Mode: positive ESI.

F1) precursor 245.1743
135.1168(100) (C10H15+)
153.1275(71) (C10H17O+ loss of C3H8O3)
245.1742(53) (precursor)
69.0702(33) (C5H9+)
163.1118(22) (C11H15O+ loss of C2H10O3)
97.0648(21) (C6H9O+)
107.0856(21) (C8H11+)
93.0700(21) (C7H9+)
81.0700(16) (C6H9+)
95.0855(16) (C7H11+)
67.0545(14) (C5H7+)
83.0856(13) (C6H11+)
199.1694(12)
85.0649(12) (C5H9O+)
145.1012(12)
79.0545(11) (C6H7+)
121.1013(10)
217.1434(10)
181.1220(10)
109.1015(8) (C8H13+)
97.1013(8)
57.0704(8) (C4H9+)
111.1167(8) (C8H15+)
111.0805(8) (C7H11O+)
189.1121(8)
125.0962(7) (C8H13O+)
71.0495(6) (C4H7O+)
55.0547(6) (C4H7+)
Assignment: Level 3: related to the [M+H]+ ion of 10-Hydroxydecanoic acid, O=C(O)CCCCCCCCCO, with +C3H4O (+56.0262 Da). (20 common, 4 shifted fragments) Formula C13H24O4, [M+H]+. The scaffold is a hypothesis. RT 5.4 min.

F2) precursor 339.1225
147.0440(100) (C9H7O2+ coumaroyl acylium)
177.0546(77) (C10H9O3+ feruloyl acylium)
255.1013(69) (C16H15O3+ loss of C4H4O2)
223.0754(28) (C15H11O2+)
145.0284(22) (C9H5O2+)
131.0491(15) (C9H7O+)
339.1229(14) (precursor)
151.0753(10) (C9H11O2+)
175.0754(7) (C11H11O2+)
321.2567(6)
161.0596(6) (C10H9O2+ (*CC(=O)C=Cc1ccc(O)cc1))
119.0492(6) (C8H7O+ (*C=Cc1ccc(O)cc1))
195.0806(6) (C14H11O+)
121.0648(6) (C8H9O+ (*C=Cc1ccc(O)cc1))
151.0391(5) (C8H7O3+)
245.0808(5)
189.0545(4) (C11H9O3+)
256.1046(4)
137.0599(4) (C8H9O2+)
Assignment: [M+H]+ of Demethoxycurcumin (C20H18O5); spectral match. COc1cc(C=CC(=O)CC(=O)C=Cc2ccc(O)cc2)ccc1O Isomers are not excluded. RT 5.4 min.

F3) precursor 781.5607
309.2567(100) (C23H33+)
373.2737(93) (C24H37O3+)
355.2632(85) (C24H35O2+)
145.1010(32) (C11H13+)
391.2841(26) (C24H39O4+)
337.2520(26) (C24H33O+)
149.1325(12) (C11H17+)
374.2772(12)
356.2664(10)
310.2606(9)
215.1796(8) (C16H23+)
319.2418(7) (C24H31+)
201.1635(6) (C15H21+)
213.1642(6) (C16H21+)
227.1795(5) (C17H23+)
199.1481(5) (C15H19+)
147.1168(5) (C11H15+)
109.1011(5) (C8H13+)
245.1528(5) (C16H21O2+)
163.1479(4) (C12H19+)
159.1169(4) (C12H15+)
107.0855(4) (C8H11+)
95.0855(4) (C7H11+)
Assignment: Composition C48H77O8+; not identified further. RT 5.4 min.

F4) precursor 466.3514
395.2945(100) (C27H39O2+ loss of H9NO3)
413.3061(51) (C27H41O3+ loss of 2 H2O + NH3)
95.0855(33) (C7H11+)
377.2841(33) (C27H37O+ loss of H11NO4)
313.2155(27)
109.1011(25) (C8H13+)
81.0699(25) (C6H9+)
145.1011(24) (C11H13+)
431.3186(20)
287.2001(19)
121.1011(18) (C9H13+)
169.1015(18) (C13H13+)
93.0698(18) (C7H9+)
143.0855(16) (C11H11+)
133.1012(16) (C10H13+)
171.1165(16) (C13H15+)
107.0854(15) (C8H11+)
225.1639(14) (C17H21+)
147.1168(12) (C11H15+)
396.2975(12)
251.1797(12) (C19H23+)
67.0547(12) (C5H7+)
295.2054(12)
97.1011(11) (C7H13+)
151.0757(11) (C9H11O2+)
159.1170(10) (C12H15+)
135.1167(10) (C10H15+)
183.1173(10) (C14H15+)
Assignment: Ion C27H48NO5+, likely [M+NH4]+ of C27H44O5; structure open. RT 5.5 min.
Candidates for C27H44O5 [M+NH4]+, with the chance of each: 0.08 3alpha,12alpha-Dihydroxy-7-oxo-5beta-cholestan-26-oic acid, CC(CCCC(C)C1CCC2C3C(=O)CC4CC(O)CCC4(C)C3CC(O)C12C)C(=O)O; 0.04 CC(C)CC1(O)CC(C)C2C1C(=O)C1C3C(O)C(O)C4CC(O)CCC4(C)C3CCC12C; 0.03 C=CCC1C(O)C2C(CC(O)C3(C)C(C(C)CCC(=O)O)CCC23)C2(C)CCC(O)CC12; 0.85 not listed

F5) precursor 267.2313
95.0855(100) (C7H11+)
81.0700(78) (C6H9+)
109.1012(61) (C8H13+)
67.0546(44) (C5H7+)
135.1168(35) (C10H15+)
149.1325(33) (C11H17+)
93.0699(27) (C7H9+)
267.2315(24) (precursor)
107.0855(23) (C8H11+)
83.0856(22) (C6H11+)
121.1011(21) (C9H13+)
71.0494(20) (C4H7O+)
123.1168(18) (C9H15+)
69.0702(17) (C5H9+)
79.0544(13) (C6H7+)
55.0547(12) (C4H7+)
97.1012(12) (C7H13+)
249.2210(9) (C17H29O+ loss of H2O)
85.0649(8) (C5H9O+)
87.0441(7) (C4H7O2+)
175.1481(6)
133.1012(6) (C10H13+)
147.1168(6)
231.2107(6) (C17H27+ loss of 2 H2O)
119.0855(6) (C9H11+)
161.1325(5)
105.0699(5) (C8H9+)
137.1324(5) (C10H17+)
Assignment: Composition C17H31O2+; not identified further. RT 5.5 min.

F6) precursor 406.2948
371.2581(100) (C24H35O3+ loss of H2O + NH3)
325.2523(69) (C23H33O+ loss of CH7NO3)
147.1168(28) (C11H15+)
353.2476(20) (C24H33O2+ loss of 2 H2O + NH3)
389.2687(18) (C24H37O4+ loss of NH3)
372.2615(11)
145.1012(10) (C11H13+)
335.2363(9) (C24H31O+ loss of H9NO3)
326.2556(8)
307.2410(8) (C23H31+ loss of CH9NO4)
165.1275(6) (C11H17O+)
161.1326(4) (C12H17+)
Assignment: Composition C24H40NO4+; not identified further. RT 5.5 min.

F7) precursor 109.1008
67.0545(100) (C5H7+ loss of C3H6)
109.1012(45) (precursor)
81.0700(19) (C6H9+ loss of C2H4)
87.0041(8)
55.0547(7) (C4H7+ loss of C4H6)
Assignment: Composition C8H13+; not identified further. May be an in-source fragment of F4. RT 5.5 min.

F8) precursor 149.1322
149.1325(100) (precursor)
93.0699(62) (C7H9+ loss of C4H8)
81.0700(62) (C6H9+ loss of C5H8)
107.0855(51) (C8H11+ loss of C3H6)
67.0546(30) (C5H7+ loss of C6H10)
79.0544(21) (C6H7+ loss of C5H10)
121.1012(21) (C9H13+ loss of C2H4)
69.0702(11) (C5H9+ loss of C6H8)
95.0855(7) (C7H11+ loss of C4H6)
105.0335(5)
91.0542(4) (C7H7+ loss of C4H10)
83.0856(4) (C6H11+ loss of C5H6)
94.0731(3)
55.0547(3) (C4H7+ loss of C7H10)
95.0492(3)
108.0888(3)
Assignment: Composition C11H17+; not identified further. RT 5.5 min.

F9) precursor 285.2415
95.0855(100) (C7H11+)
81.0700(85) (C6H9+)
67.0546(67) (C5H7+)
93.0699(47) (C7H9+)
109.1012(43) (C8H13+)
107.0855(30) (C8H11+)
135.1167(28) (C10H15+)
79.0544(27) (C6H7+)
121.1012(24) (C9H13+)
149.1325(17) (C11H17+)
69.0701(16) (C5H9+)
83.0856(16) (C6H11+)
55.0547(15) (C4H7+)
123.1167(11) (C9H15+)
91.0542(10) (C7H7+)
71.0494(10) (C4H7O+)
97.1012(8) (C7H13+)
105.0699(7) (C8H9+)
119.0855(6) (C9H11+)
133.1013(6) (C10H13+)
147.1167(5) (C11H15+)
85.0648(4) (C5H9O+)
Assignment: Composition C17H33O3+; not identified further. RT 5.5 min.

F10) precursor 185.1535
67.0546(100) (C5H7+)
109.1013(99) (C8H13+ loss of C3H8O2)
81.0701(86) (C6H9+)
84.9598(76)
93.0699(69) (C7H9+ loss of C4H12O2)
71.0494(67) (C4H7O+)
107.0856(64) (C8H11+ loss of C3H10O2)
149.1327(56) (C11H17+ loss of 2 H2O)
85.0649(50) (C5H9O+)
121.1013(34) (C9H13+ loss of C2H8O2)
83.0857(32) (C6H11+)
69.0702(30) (C5H9+)
95.0856(26) (C7H11+ loss of C4H10O2)
79.0544(26) (C6H7+)
185.1534(23) (precursor)
117.9798(21)
162.0075(21)
55.0548(18) (C4H7+)
102.9703(17)
97.1013(17) (C7H13+ loss of C4H8O2)
116.9720(13)
97.0648(13) (C6H9O+ loss of C5H12O)
143.9968(10)
123.1169(10) (C9H15+ loss of C2H6O2)
120.9805(10)
57.0340(9) (C3H5O+)
111.0804(9) (C7H11O+ loss of C4H10O)
57.0704(8) (C4H9+)
Assignment: Composition C11H21O2+; not identified further. RT 5.5 min.
Candidates, with the chance of each: 0.11 undecane-2,10-dione, CC(=O)CCCCCCCC(C)=O as [M+H]+; 0.04 4,6-dihydroxy-9-methyldecan-2-one, CC(=O)CC(O)CC(O)CCC(C)C as [M+H-H2O]+; 0.85 not listed

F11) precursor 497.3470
95.0855(100) (C7H11+)
81.0700(98) (C6H9+)
99.0804(59) (C6H11O+)
93.0698(56) (C7H9+)
109.1011(52) (C8H13+)
119.0856(45) (C9H11+)
101.0597(40) (C5H9O2+)
69.0702(39) (C5H9+)
121.1011(38) (C9H13+)
83.0856(38) (C6H11+)
133.1012(38) (C10H13+)
107.0854(37) (C8H11+)
85.0649(35) (C5H9O+)
67.0546(34) (C5H7+)
147.1168(32) (C11H15+)
221.1537(31) (C14H21O2+)
145.1013(31) (C11H13+)
135.1170(31) (C10H15+)
105.0701(31) (C8H9+)
443.3184(29)
111.0443(28) (C6H7O2+)
161.1326(28) (C12H17+)
131.0855(28) (C10H11+)
55.0547(27) (C4H7+)
89.0598(27)
123.1169(27) (C9H15+)
79.0544(26) (C6H7+)
159.1169(24) (C12H15+)
Assignment: Level 4: C28H48O7 | [M+H]+. RT 5.5 min.

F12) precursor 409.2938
69.0702(100) (C5H9+)
235.1693(50) (C15H23O2+)
119.0855(50) (C9H11+)
133.1012(48) (C10H13+)
109.1012(43) (C8H13+)
95.0855(41) (C7H11+)
189.1638(38) (C14H21+)
81.0700(38) (C6H9+)
139.1118(36) (C9H15O+)
151.1118(34) (C10H15O+)
93.0698(29) (C7H9+)
107.0854(27) (C8H11+)
67.0545(25) (C5H7+)
121.1011(25) (C9H13+)
105.0698(23) (C8H9+)
165.0909(21) (C10H13O2+)
217.1584(20) (C15H21O+)
79.0545(18) (C6H7+)
109.0646(18) (C7H9O+)
55.0548(17) (C4H7+)
71.0858(16) (C5H11+)
83.0856(15) (C6H11+)
123.1165(15) (C9H15+)
85.0649(14) (C5H9O+)
149.0963(14) (C10H13O+)
145.1006(14) (C11H13+)
135.1161(13) (C10H15+)
91.0539(13) (C7H7+)
Assignment: Ion formula probably C24H41O5+. RT 5.6 min.

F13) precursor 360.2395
149.0598(100) (C9H9O2+)
163.0754(68) (C10H11O2+)
105.0335(66) (C7H5O+)
121.0284(53) (C7H5O2+)
179.0702(53) (C10H11O3+)
109.1011(20) (C8H13+)
164.0787(18)
95.0855(18) (C7H11+)
99.0802(16) (C6H11O+)
81.0701(16) (C6H9+)
209.1536(15) (C13H21O2+)
125.0962(14) (C8H13O+)
189.1121(14) (C9H17O4+)
93.0697(13) (C7H9+)
180.0735(12)
107.0854(11) (C8H11+)
121.1012(11) (C9H13+)
123.0804(11) (C8H11O+)
67.0546(11) (C5H7+)
177.0912(10) (C11H13O2+)
133.1013(10) (C10H13+)
119.0857(9) (C9H11+)
71.0858(9) (C5H11+)
135.1169(9) (C10H15+)
122.0319(8)
97.1010(8) (C7H13+)
69.0702(8) (C5H9+)
105.0701(7) (C8H9+)
Assignment: Composition C18H34NO6+; not identified further. RT 5.6 min.

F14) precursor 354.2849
103.0753(100) (C5H11O2+)
59.0496(14) (C3H7O+)
87.0441(8) (C4H7O2+)
95.0853(5) (C7H11+)
81.0700(4) (C6H9+)
Assignment: Ion C17H40NO6+, likely [M+NH4]+ of C17H36O6; structure open. RT 5.6 min.
Candidates for C17H36O6 [M+NH4]+, with the chance of each: 0.30 CCCCOCCOCCOCOCCOCCOCCCC; 0.70 not listed

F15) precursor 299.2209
281.2105(100) (C17H29O3+ loss of H2O)
263.2006(62) (C17H27O2+ loss of 2 H2O)
105.0335(60) (C7H5O+)
163.0755(58) (C10H11O2+)
95.0855(31) (C7H11+)
151.1119(29) (C10H15O+)
81.0700(23) (C6H9+)
71.0858(23) (C5H11+)
57.0704(21) (C4H9+)
97.0648(20) (C6H9O+)
67.0545(20) (C5H7+)
109.1013(20) (C8H13+)
83.0856(19) (C6H11+)
69.0701(19) (C5H9+)
93.0700(17) (C7H9+)
97.1013(16) (C7H13+)
99.0805(16) (C6H11O+)
91.0542(14) (C7H7+)
121.1012(13) (C9H13+)
55.0547(13) (C4H7+)
107.0855(13) (C8H11+)
137.0961(12) (C9H13O+)
133.1013(11) (C10H13+)
147.1166(11) (C11H15+)
282.2140(11)
280.2341(10)
125.0961(10) (C8H13O+)
119.0857(10) (C9H11+)
Assignment: Ion C17H31O4+, likely [M+H]+ of C17H30O4; structure open. RT 5.6 min.

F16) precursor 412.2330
149.0598(100) (C9H9O2+)
105.0335(75) (C7H5O+)
229.1435(71) (C12H21O4+)
163.0754(34) (C10H11O2+)
215.1278(21) (C11H19O4+)
95.0856(9) (C7H11+)
83.0856(9) (C6H11+)
121.1012(7) (C9H13+)
81.0702(7) (C6H9+)
107.0853(6) (C8H11+)
69.0702(6) (C5H9+)
99.0441(5) (C5H7O2+)
93.0699(5) (C7H9+)
111.0805(5) (C7H11O+)
150.0632(5)
109.1010(5) (C8H13+)
133.1010(5) (C10H13+)
55.0548(5) (C4H7+)
175.0971(5) (C8H15O4+)
139.1119(5) (C9H15O+)
119.0856(4) (C9H11+)
95.0493(4) (C6H7O+)
135.1168(4) (C10H15+)
Assignment: Ion C21H34NO7+, likely [M+NH4]+ of C21H30O7; structure open. RT 5.6 min.
Candidates for C21H30O7 [M+NH4]+, with the chance of each: 0.12 O=C(O)CCCCCCCCC(=O)OCCOCCOC(=O)c1ccccc1 (in silico); 0.88 not listed

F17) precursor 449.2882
449.2909(100) (precursor)
95.0855(45) (C7H11+)
81.0700(33) (C6H9+)
107.0856(30) (C8H11+)
135.0806(26) (C9H11O+)
125.0960(25) (C8H13O+)
109.1012(23) (C8H13+)
93.0699(23) (C7H9+)
133.1011(19) (C10H13+)
159.1169(19) (C12H15+)
67.0545(17) (C5H7+)
97.1011(17) (C7H13+)
69.0701(17) (C5H9+)
145.1012(17) (C11H13+)
119.0855(17) (C9H11+)
413.2599(16)
121.1009(15) (C9H13+)
229.1430(9) (C12H21O4+)
147.1168(9) (C11H15+)
135.1167(9) (C10H15+)
111.0801(9) (C7H11O+)
217.1430(9) (C11H21O4+)
105.0699(9) (C8H9+)
91.0542(9) (C7H7+)
149.0962(8) (C10H13O+)
131.0853(8) (C10H11+)
99.0802(8) (C6H11O+)
447.3456(7)
Assignment: Level 4: C26H40O6 | [M+H]+. RT 5.6 min.

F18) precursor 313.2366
95.0855(100) (C7H11+)
277.2158(93) (C18H29O2+ loss of 2 H2O)
83.0856(90) (C6H11+)
81.0700(83) (C6H9+)
69.0702(71) (C5H9+)
295.2258(68) (C18H31O3+ loss of H2O)
109.1012(65) (C8H13+)
93.0699(63) (C7H9+)
57.0703(62) (C4H9+)
67.0546(53) (C5H7+)
111.0804(49) (C7H11O+)
107.0855(49) (C8H11+)
119.0857(46) (C9H11+)
55.0548(45) (C4H7+)
121.1014(45) (C9H13+)
97.1011(42) (C7H13+)
133.1011(41) (C10H13+)
71.0859(39) (C5H11+)
175.0970(37)
137.0598(36)
123.0805(35) (C8H11O+)
137.0963(34) (C9H13O+)
135.1168(33) (C10H15+)
259.2053(32) (C18H27O+ loss of 3 H2O)
155.0707(30)
105.0698(30) (C8H9+)
153.1274(29) (C10H17O+)
161.1325(27) (C12H17+)
Assignment: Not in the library, but it fragments like FA 18:2;O offset by +15.9949 = +O. (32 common, 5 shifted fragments) So [M+H]+ of C18H32O4. Suggests an extra oxygen (hydroxylated or oxidized form). The link is tentative. RT 5.6 min.

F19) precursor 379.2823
379.2831(100) (precursor)
107.0855(24) (C8H11+)
201.1484(24) (C11H21O3+)
125.0962(23) (C8H13O+)
81.0700(21) (C6H9+)
95.0855(20) (C7H11+)
121.1011(19) (C9H13+)
109.1012(18) (C8H13+)
69.0702(17) (C5H9+)
217.1430(15) (C11H21O4+)
127.1118(15) (C8H15O+)
149.1329(14) (C11H17+)
93.0703(12) (C7H9+)
135.1164(12) (C10H15+)
57.0703(12) (C4H9+)
97.1009(12) (C7H13+)
209.1178(11) (C12H17O3+)
85.0649(11) (C5H9O+)
189.1279(10) (C13H17O+)
55.0547(9) (C4H7+)
83.0857(9) (C6H11+)
133.1014(9) (C10H13+)
119.0858(9) (C9H11+)
147.1172(9) (C11H15+)
343.2518(8)
69.0339(8) (C4H5O+)
67.0546(8) (C5H7+)
145.1013(8) (C11H13+)
Assignment: Formula C23H38O4 ([M+H]+), rings plus double bonds: 5. No structure assigned. RT 5.7 min.

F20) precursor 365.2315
193.1225(100) (C12H17O2+)
365.2299(82) (precursor)
81.0700(19) (C6H9+)
95.0853(18) (C7H11+)
109.1013(14) (C8H13+)
149.0594(11) (C9H9O2+)
119.0856(11) (C9H11+)
107.0857(11) (C8H11+)
197.1904(10) (C13H25O+)
99.0804(10) (C6H11O+)
83.0855(6) (C6H11+)
67.0546(6) (C5H7+)
71.0858(6) (C5H11+)
69.0702(6) (C5H9+)
93.0697(5) (C7H9+)
123.0802(5) (C8H11O+)
121.1004(5) (C9H13+)
133.1013(5) (C10H13+)
159.1167(5) (C12H15+)
131.0852(4) (C10H11+)
105.0697(4) (C8H9+)
57.0703(4) (C4H9+)
137.0964(4) (C9H13O+)
Assignment: Composition C21H33O5+; not identified further. RT 5.7 min.

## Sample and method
Organism or sample type: Homo sapiens
MS platform: Q Exactive
Method: C18 RP-UHPLC Q Exactive positive
Dose: 10 mg feces
Material: feces
Study: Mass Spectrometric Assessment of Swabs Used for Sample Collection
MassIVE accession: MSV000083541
